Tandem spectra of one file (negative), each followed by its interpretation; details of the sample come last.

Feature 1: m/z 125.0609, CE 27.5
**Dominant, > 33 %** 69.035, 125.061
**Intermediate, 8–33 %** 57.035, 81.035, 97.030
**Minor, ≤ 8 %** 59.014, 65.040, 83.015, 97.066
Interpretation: Fragment formulas: 97.030 C5H5O2-, 69.035 C4H5O-. C7H9O2-; most likely C7H10O2 as [M-H]-. No structure assigned.
Ranked candidates for C7H10O2 [M-H]-: 2-(Ethoxymethyl)furan, CCOCc1ccco1: 0.41; CCC1=C(O)C(=O)CC1: 0.16; 1-Cyclohexene-1-carboxylic acid, O=C(O)C1=CCCCC1: 0.11; 6-heptynoic acid, C#CCCCCC(=O)O: 0.10; not listed: 0.22

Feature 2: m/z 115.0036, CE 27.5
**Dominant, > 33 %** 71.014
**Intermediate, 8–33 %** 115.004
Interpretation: C4H3O4-; most likely C4H4O4 as [M-H]-. No structure assigned.
Ranked candidates for C4H4O4 [M-H]-: Fumaric acid, O=C(O)C=CC(=O)O: 0.48; 3,5-Dihydroxyfuran-2(5H)-one, O=C1OC(O)C=C1O: 0.07; 3-hydroxy-4-oxobut-2-enoic acid, O=CC(O)=CC(=O)O: 0.05; not listed: 0.40

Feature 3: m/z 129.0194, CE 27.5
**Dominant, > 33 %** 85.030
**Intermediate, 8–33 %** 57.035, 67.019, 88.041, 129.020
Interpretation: Assigned ions: 85.030 C4H5O2-, 67.019 C4H3O-, 57.035 C3H5O-. C5H5O4-; most likely C5H6O4 as [M-H]-. No structure assigned.
Ranked candidates for C5H6O4 [M-H]-: 3-hydroxy-2,3-dihydrofuran-5-carboxylic acid, O=C(O)C1=CC(O)CO1: 0.21; 4-(hydroxymethyl)-3,6-dioxabicyclo[3.1.0]hexan-2-one, O=C1OC(CO)C2OC12: 0.10; 5-hydroxy-3,7-dioxabicyclo[4.1.0]heptan-2-one, O=C1OCC(O)C2OC12: 0.05; not listed: 0.64

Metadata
Species named by the depositors: Cercis glabra
Instrument: Q Exactive
Data set: Reference metabolome of Cercis glabra, several tissues, redundant spectra removed
